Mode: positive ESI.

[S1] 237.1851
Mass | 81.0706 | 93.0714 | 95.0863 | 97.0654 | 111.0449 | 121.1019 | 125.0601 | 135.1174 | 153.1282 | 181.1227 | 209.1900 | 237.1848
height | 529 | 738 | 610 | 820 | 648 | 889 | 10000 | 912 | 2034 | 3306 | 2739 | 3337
annotation | C6H9+ (loss of C9H16O2) | - | C7H11+ (loss of C8H14O2) | C6H9O+ (loss of C9H16O) | C6H7O2+ (loss of C9H18) | C9H13+ (loss of C6H12O2) | C7H9O2+ (loss of C8H16) | C10H15+ (loss of C5H10O2) | C10H17O+ (loss of C5H8O) | C11H17O2+ (loss of C4H8) | C14H25O+ (loss of CO) | C15H25O2+ precursor
Best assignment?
The ion is C15H25O2+. RT 6.8 min.

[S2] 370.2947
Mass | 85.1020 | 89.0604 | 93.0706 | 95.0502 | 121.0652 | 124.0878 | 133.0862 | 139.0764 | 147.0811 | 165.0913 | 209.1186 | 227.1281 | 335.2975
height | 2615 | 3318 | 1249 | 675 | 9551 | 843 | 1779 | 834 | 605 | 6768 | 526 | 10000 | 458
annotation | C6H13+ | - | C7H9+ | C6H7O+ | C8H9O+ | - | - | C8H11O2+ | C10H11O+ | C10H13O2+ | - | C12H19O4+ (loss of C9H21N) | -
Identity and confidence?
C21H40NO4+; most likely C21H36O4 as [M+NH4]+. No structure assigned. Likely class: Phenol ethers. RT 6.9 min.
Ranked candidates for C21H36O4 [M+NH4]+: CCCCCCC(C)(C)c1ccc(OCCOCCOCCO)cc1 (0.29); not listed (0.71)

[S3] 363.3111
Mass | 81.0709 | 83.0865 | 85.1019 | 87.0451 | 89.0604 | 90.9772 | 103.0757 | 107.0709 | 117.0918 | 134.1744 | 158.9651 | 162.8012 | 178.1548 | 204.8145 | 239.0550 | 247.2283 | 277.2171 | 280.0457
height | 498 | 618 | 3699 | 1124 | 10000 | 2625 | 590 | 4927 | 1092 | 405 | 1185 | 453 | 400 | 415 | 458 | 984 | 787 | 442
annotation | C6H9+ | C6H11+ | C6H13+ | C4H7O2+ | - | - | C5H11O2+ | C4H11O3+ | C6H13O2+ | - | - | - | - | - | - | C14H31O3+ (loss of C6H12O2) | - | -
What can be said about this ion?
C20H43O5+; most likely C20H42O5 as [M+H]+. No structure assigned. Likely class: Organooxygen compounds. RT 7.0 min.

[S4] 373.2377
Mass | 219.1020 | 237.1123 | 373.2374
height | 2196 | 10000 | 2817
annotation | C13H15O3+ (loss of C10H18O) | C13H17O4+ (loss of C10H16) | C23H33O4+ precursor
Identity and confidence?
The ion is C23H33O4+. RT 7.2 min.

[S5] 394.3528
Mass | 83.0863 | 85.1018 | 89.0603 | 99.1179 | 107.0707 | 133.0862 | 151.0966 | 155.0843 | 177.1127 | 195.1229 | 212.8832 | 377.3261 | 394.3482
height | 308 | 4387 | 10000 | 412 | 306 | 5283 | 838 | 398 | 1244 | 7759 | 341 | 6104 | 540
annotation | - | C6H13+ | - | C7H15+ | - | - | C6H15O4+ | - | - | C8H19O5+ (loss of C13H29N) | - | C21H45O5+ (loss of NH3) | -
What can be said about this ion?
C21H48NO5+; most likely C21H44O5 as [M+NH4]+. No structure assigned. Likely class: Organooxygen compounds. RT 7.2 min.
Ranked candidates for C21H44O5 [M+NH4]+: 2-[2-[2-(2-tridecoxyethoxy)ethoxy]ethoxy]ethanol, CCCCCCCCCCCCCOCCOCCOCCOCCO (0.13); 2-[2-[2-(2-tridecan-7-yloxyethoxy)ethoxy]ethoxy]ethanol, CCCCCCC(CCCCCC)OCCOCCOCCOCCO (0.06); CCCCCCCCCCCC(C)OCCOCCOCCOCCO (in silico) (0.04); not listed (0.77)

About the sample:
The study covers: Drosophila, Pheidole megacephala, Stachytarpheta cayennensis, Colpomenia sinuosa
MS platform: Q Exactive
Sample metadata: method: C18 reverse phase, positive mode, Q Exactive; latitude and longitude as deposited: 21.62 N, 158.01 W; material: seawater dissolved organic matter; extract: methanol (100%)
Dataset: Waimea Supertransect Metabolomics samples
